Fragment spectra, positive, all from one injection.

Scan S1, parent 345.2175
[(146.0600 0.192) C9H8NO+, (147.0554 0.197) C8H7N2O+, (161.0709 0.056) C9H9N2O+, (205.0606 0.058) C10H9N2O3+, (206.0686 0.086), (219.0768 0.104) C11H11N2O3+, (241.0427 0.051), (258.0043 0.076), (282.2429 0.075), (284.2011 0.304) C19H26NO+, (285.1961 1.000) C18H25N2O+, (299.0310 0.126), (327.2038 0.044), (345.2171 0.988) C20H29N2O3+ (precursor)]
-> Likely formula C20H28N2O3 ([M+H]+, ion C20H29N2O3+). Eluted at 311 s.

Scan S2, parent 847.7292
[(98.9202 0.013), (153.8089 0.011), (435.3598 1.000) C29H48NaO+, (453.3696 0.106) C29H50NaO2+, (476.3871 0.105), (676.6848 0.014)]
-> Ion formula C58H96NaO2+; adduct and structure open. Eluted at 572 s.

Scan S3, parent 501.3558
[(91.8895 0.009), (93.0027 0.007), (95.0859 0.015) C7H11+, (98.9570 0.006), (203.0684 0.029) C10H12NaO3+, (208.8575 0.006), (321.2763 0.102) C19H38NaO2+, (483.3453 0.147) C29H48NaO4+, (486.3337 0.019) C28H47NaO5+•, (501.3567 1.000) C29H50NaO5+ (precursor)]
-> Likely formula C29H50O5 ([M+Na]+, ion C29H50NaO5+). Eluted at 445 s.

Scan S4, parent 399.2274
[(107.0496 0.198) C7H7O+, (108.0812 0.179) C7H10N+, (126.0914 0.044) C7H12NO+, (150.0914 0.159) C9H12NO+, (168.1020 1.000) C9H14NO2+, (180.1021 0.065) C10H14NO2+, (214.1227 0.170) C14H16NO+, (256.1333 0.053) C16H18NO2+, (274.1438 0.643) C16H20NO3+, (275.1755 0.243) C16H23N2O2+, (293.1859 0.354) C16H25N2O3+, (339.2057 0.073), (381.2197 0.036), (399.2263 0.182) C23H31N2O4+ (precursor)]
-> Likely formula C23H30N2O4 ([M+H]+, ion C23H31N2O4+). Eluted at 294 s.

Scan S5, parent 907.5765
[(79.0485 0.015), (95.0860 0.030), (155.0107 0.033), (218.9886 0.016), (282.2805 0.059) C18H36NO+, (313.2738 1.000) C19H37O3+, (393.2414 0.089) C19H38O6P+, (436.2826 0.279) C21H43NO6P+, (443.9024 0.018), (451.5373 0.022), (454.2934 0.380) C21H45NO7P+, (786.9271 0.019), (837.5900 0.021)]
-> Ion formula C42H89N2O14P2+; adduct and structure open. Likely class: Glycerophospholipids. Eluted at 360 s.

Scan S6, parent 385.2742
[(95.0859 0.088) C7H11+, (109.1015 0.084) C8H13+, (119.0857 0.077) C9H11+, (121.1013 0.085), (145.1013 0.117) C11H13+, (149.0961 0.175), (157.1010 0.088) C12H13+, (171.1170 0.077) C13H15+, (173.1322 0.083) C13H17+, (211.1485 0.099) C16H19+, (251.1795 0.083), (266.2029 0.091) C20H26+•, (367.2633 0.777) C25H35O2+, (385.2737 1.000) C25H37O3+ (precursor)]
-> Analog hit: Muricholic acid | CC(CCC(=O)O)C1CCC2C3C(O)C(O)C4CC(O)CCC4(C)C3CCC12C | [M+H-2H2O]+ | delta +12.0000 | +C. 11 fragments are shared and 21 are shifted. Ion formula C25H37O3+. The link is tentative. Eluted at 312 s.

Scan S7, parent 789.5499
[(159.1171 0.030), (161.1326 0.027), (199.1479 0.017), (213.1279 0.037), (213.1635 0.026), (231.1383 0.026), (279.2119 0.026), (281.2262 0.055) C21H29+, (305.2273 0.042) C23H29+, (323.2373 0.116) C23H31O+, (327.2319 0.028), (341.2476 1.000) C23H33O2+, (355.2660 0.019), (359.2583 0.383) C23H35O3+]
-> Ion formula C46H77O10+; adduct and structure open. Likely class: Steroids and steroid derivatives. Eluted at 293 s.
Chance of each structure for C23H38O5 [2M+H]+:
  Norcholic acid, CC(CC(=O)O)C1CCC2C3C(O)CC4CC(O)CCC4(C)C3CC(O)C12C, p=30%
  Noravicholic acid, CC(CC(=O)O)C1C(O)CC2C3C(O)CC4CC(O)CCC4(C)C3CCC21C, p=16%
  none of these, p=54%

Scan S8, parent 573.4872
[(81.0704 0.186) C6H9+, (83.0865 0.082) C6H11+, (95.0863 0.133) C7H11+, (97.1020 0.108) C7H13+, (107.0863 0.116) C8H11+, (109.1022 0.107) C8H13+, (119.0862 0.061) C9H11+, (121.1021 0.105), (133.1017 0.096) C10H13+, (135.1175 0.106) C10H15+, (145.1014 0.064) C11H13+, (175.1488 0.079) C13H19+, (555.4756 0.115), (573.4889 1.000) C37H65O4+ (precursor)]
-> Ion formula C37H65O4+; adduct and structure open. Eluted at 560 s.

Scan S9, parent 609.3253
[(108.0812 0.094) C7H10N+, (126.0919 0.020), (148.0759 0.243) C9H10NO+, (150.0916 0.159) C9H12NO+, (166.0864 1.000) C9H12NO2+, (167.0899 0.025), (168.1020 0.657) C9H14NO2+, (180.1016 0.026), (273.1599 0.075) C16H21N2O2+, (275.1756 0.109) C16H23N2O2+, (291.1705 0.302) C16H23N2O3+, (293.1861 0.354) C16H25N2O3+, (343.1656 0.017), (609.3265 0.028) C33H45N4O7+ (precursor)]
-> Ion formula C33H45N4O7+; adduct and structure open. Likely class: Tetrapyrroles and derivatives. Eluted at 288 s.

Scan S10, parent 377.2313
[(105.0704 0.048) C8H9+, (133.1014 0.063) C10H13+, (163.0757 0.065) C10H11O2+, (165.0908 0.126) C10H13O2+, (175.1118 0.056) C12H15O+, (179.1069 0.062) C11H15O2+, (193.1221 0.052) C12H17O2+, (215.1438 0.054) C15H19O+, (305.1900 0.091) C22H25O+, (313.2169 0.048) C21H29O2+, (323.2010 0.191) C22H27O2+, (341.2114 0.204) C22H29O3+, (359.2219 1.000) C22H31O4+, (377.2330 0.156) C22H33O5+ (precursor)]
-> Best ion formula, uncertain: C22H33O5+. Eluted at 298 s.

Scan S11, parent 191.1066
[(95.1269 0.010), (108.9046 0.100), (111.0446 0.033) C6H7O2+, (135.0807 0.057) C9H11O+, (145.1014 0.046) C11H13+, (149.0959 0.011) C10H13O+, (149.9310 0.063), (158.0724 0.011), (163.1118 0.115) C11H15O+, (173.0966 0.090) C12H13O+, (176.0836 0.066) C11H12O2+•, (191.1068 1.000) C12H15O2+ (precursor)]
-> Ion formula C12H15O2+; adduct and structure open. Eluted at 474 s.

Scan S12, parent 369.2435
[(95.0860 0.122) C7H11+, (101.0602 0.111), (107.0859 0.154) C8H11+, (133.1014 0.124) C10H13+, (143.0860 0.110) C11H11+, (145.1012 0.156) C11H13+, (147.1168 0.117) C11H15+, (157.1013 0.166) C12H13+, (159.1168 0.227) C12H15+, (197.1328 0.105) C15H17+, (211.1479 0.138) C16H19+, (253.1951 0.109) C19H25+, (335.2374 0.278), (353.2476 1.000)]
-> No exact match. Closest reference: 3-alpha-7-beta-12-keto, CC(CCC(=O)O)C1CCC2C3C(O)CC4CC(O)CCC4(C)C3CC(=O)C12C ([M+H-2H2O]+ 371.2581), shifted by -2.0157 (-H2). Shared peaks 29, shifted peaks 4. That gives C24H33O3+. The scaffold is a hypothesis. Eluted at 276 s.

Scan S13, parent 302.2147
[(81.0705 0.332) C6H9+, (83.0862 0.120) C6H11+, (95.0861 0.378) C7H11+, (97.1018 0.098) C7H13+, (107.0859 0.132) C8H11+, (109.1017 0.408) C8H13+, (119.0858 0.146) C9H11+, (123.1170 0.111) C9H15+, (133.1013 0.210) C10H13+, (147.1170 0.098) C11H15+, (165.1639 1.000) C12H21+, (189.1640 0.671) C14H21+, (207.1747 0.384) C14H23O+, (285.1884 0.274) C16H29O2S+]
-> Best ion formula, uncertain: C16H32NO2S+. Eluted at 295 s.

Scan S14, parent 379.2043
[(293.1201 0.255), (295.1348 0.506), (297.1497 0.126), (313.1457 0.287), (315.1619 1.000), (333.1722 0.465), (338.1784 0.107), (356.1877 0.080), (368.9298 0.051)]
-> Unassigned. Eluted at 443 s.

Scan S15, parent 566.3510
[(81.0706 0.060) C6H9+, (95.0860 0.060) C7H11+, (109.1017 0.045) C8H13+, (126.0223 0.219) C2H8NO3S+, (149.0964 0.080) C10H13O+, (165.0912 1.000) C10H13O2+, (177.0915 0.054) C11H13O2+, (191.1069 0.053) C12H15O2+, (199.1122 0.048) C14H15O+, (203.1068 0.093) C13H15O2+, (205.1225 0.219) C13H17O2+, (413.3435 0.053) C28H45O2+, (441.3372 0.101) C29H45O3+, (566.3502 0.041) C31H52NO6S+ (precursor)]
-> Best ion formula, uncertain: C31H52NO6S+. Eluted at 590 s.

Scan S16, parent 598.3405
[(81.0705 0.014), (88.0400 0.042) C3H6NO2+, (114.0553 0.143) C5H8NO2+, (133.0320 0.183) C5H9O2S+, (145.1012 0.012), (147.1171 0.014), (160.0602 0.013), (162.0585 0.562) C6H12NO2S+, (199.1492 0.016), (208.0640 1.000) C7H14NO4S+, (337.2529 0.014), (355.2638 0.160) C24H35O2+, (580.3301 0.024), (598.3421 0.050) C31H52NO8S+ (precursor)]
-> Likely formula C31H51NO8S ([M+H]+, ion C31H52NO8S+). Likely class: Steroids and steroid derivatives. Eluted at 298 s.
Chance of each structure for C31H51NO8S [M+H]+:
  CSCCC(NCC(=O)OC1CCC2(C)C(C1)CC(O)C1C2CC(O)C2(C)C(C(C)CCC(=O)O)CCC12)C(=O)O (in silico), p=17%
  none of these, p=83%

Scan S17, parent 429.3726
[(81.0706 0.104) C6H9+, (83.0862 0.037) C6H11+, (95.0861 0.094) C7H11+, (107.0860 0.029) C8H11+, (109.1015 0.045) C8H13+, (135.1167 0.034) C10H15+, (147.1171 0.033) C11H15+, (157.1015 0.035) C12H13+, (159.1171 0.045) C12H15+, (165.0911 0.033), (175.1118 0.067) C12H15O+, (393.3519 0.056) C29H45+, (411.3627 0.102) C29H47O+, (429.3730 1.000) C29H49O2+ (precursor)]
-> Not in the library, but it fragments like 7-Oxocholesterol (CC(C)CCCC(C)C1CCC2C3C(=O)C=C4CC(O)CCC4(C)C3CCC12C) offset by +28.0313 = +C2H4. (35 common, 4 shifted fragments) Likely C29H48O2, observed as [M+H]+. The formula is firmer than the structure. Eluted at 509 s.

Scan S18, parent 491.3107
[(84.0814 0.579) C5H10N+, (128.0707 0.134) C6H10NO2+, (128.1074 0.095) C7H14NO+, (130.0865 0.283) C6H12NO2+, (166.1587 0.125) C11H20N+, (183.1857 0.149) C11H23N2+, (255.1702 0.235) C13H23N2O3+, (327.1958 0.146) C21H27O3+, (404.2314 0.101) C22H32N2O5+•, (405.2392 0.091) C22H33N2O5+, (410.2682 0.103) C23H38O6+•, (455.2909 0.113) C27H39N2O4+, (473.3012 1.000) C27H41N2O5+, (491.3130 0.266) C27H43N2O6+ (precursor)]
-> Best ion formula, uncertain: C27H43N2O6+. Eluted at 285 s.

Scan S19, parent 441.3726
[(81.0704 0.121) C6H9+, (95.0861 0.140) C7H11+, (107.0859 0.063) C8H11+, (109.1017 0.124) C8H13+, (123.1173 0.061) C9H15+, (133.1015 0.071) C10H13+, (147.1164 0.062) C11H15+, (149.1326 0.060) C11H17+, (161.1330 0.059) C12H17+, (163.1484 0.058) C12H19+, (231.2107 0.168) C17H27+, (243.2104 0.188) C18H27+, (395.3684 0.103) C29H47+, (441.3737 1.000) C30H49O2+ (precursor)]
-> Ion formula C30H49O2+; adduct and structure open. Eluted at 493 s.

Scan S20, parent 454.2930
[(81.0707 0.057) C6H9+, (85.1015 0.025), (95.0861 0.055) C7H11+, (109.1018 0.028), (123.1173 0.022), (128.0324 0.026), (155.0107 0.056) C3H8O5P+, (282.2783 0.109), (313.2740 1.000) C19H37O3+, (326.7836 0.030), (413.2660 0.032), (436.2860 0.050), (454.2974 0.277) C21H45NO7P+ (precursor)]
-> Level 3: LPE 16:0 | C21H44NO7P | [M+H]+. Eluted at 367 s.

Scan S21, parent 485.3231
[(81.0707 0.020), (117.1187 0.015), (187.0367 1.000) C9H8NaO3+, (313.2738 0.034), (321.2766 0.995) C19H38NaO2+, (322.2799 0.046), (444.1970 0.019), (485.3230 0.697) C28H46NaO5+ (precursor)]
-> Ion formula C28H46NaO5+; adduct and structure open. This ion alone may not settle the call. Eluted at 409 s.

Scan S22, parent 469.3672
[(95.0861 0.296) C7H11+, (161.1328 0.455) C12H17+, (163.1483 0.296) C12H19+, (175.1486 0.445) C13H19+, (201.1640 0.280) C15H21+, (215.1792 0.420) C16H23+, (229.1953 0.405) C17H25+, (241.1952 1.000) C18H25+, (253.1952 0.490) C19H25+, (255.2097 0.283), (267.2111 0.430) C20H27+, (391.3358 0.824) C29H43+, (409.3469 0.792) C29H45O+, (451.3575 0.397) C31H47O2+]
-> Likely formula C31H48O3 ([M+H]+, ion C31H49O3+). Likely class: Prenol lipids. Eluted at 453 s.

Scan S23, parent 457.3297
[(81.0705 0.117) C6H9+, (93.0705 0.113) C7H9+, (95.0861 0.243) C7H11+, (109.1019 0.120) C8H13+, (121.1018 0.124), (133.1015 0.188) C10H13+, (145.1016 0.136) C11H13+, (149.0963 0.406) C10H13O+, (159.1165 0.136) C12H15+, (173.1329 0.122) C13H17+, (189.1281 0.179) C13H17O+, (421.3108 0.114), (439.3207 0.203) C29H43O3+, (457.3323 1.000) C29H45O4+ (precursor)]
-> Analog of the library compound (CC(=CCCC(C)C1CCC2(C)C3=CCC4C(C)(C)C(=O)CCC4(C)C3CCC12C)C(=O)O); mass difference +1.9793, +O -CH2. (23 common, 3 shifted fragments) That gives C29H44O4 ([M+H]+). The scaffold is a hypothesis. Eluted at 321 s.

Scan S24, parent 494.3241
[(76.0765 0.122) C3H10NO+, (81.0706 0.062) C6H9+, (83.0862 0.059) C6H11+, (93.0706 0.026), (95.0861 0.090) C7H11+, (97.1016 0.041) C7H13+, (109.1016 0.045) C8H13+, (123.1177 0.028), (149.1331 0.025), (156.0422 0.025), (339.2897 1.000) C21H39O3+, (353.3050 0.077) C22H41O3+, (476.3134 0.073) C24H47NO6P+, (494.3253 0.117) C24H49NO7P+ (precursor)]
-> Likely formula C24H48NO7P ([M+H]+, ion C24H49NO7P+). Likely class: Glycerophospholipids. Eluted at 370 s.
Chance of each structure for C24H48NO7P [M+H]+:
  CCCCCCCCC=CCCCCCCCC(=O)OCC(O)COP(=O)(O)OCCNC (in silico), p=14%
  CCCCCCCCC=CCCCCCCCC(=O)OC(CO)COP(=O)(O)OCCNC (in silico), p=8%
  none of these, p=78%

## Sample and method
Organism or sample type: Mus musculus
Acquired on: Q Exactive
Sample: health: healthy; diet phase: returned to normal diet; time: day 8; material: feces; extract: methanol-water (4:1); treatment: normal diet (control); method: C18 reverse phase, ESI positive, Q Exactive, microflow
Title: 09182020 Mouse diet study microflow
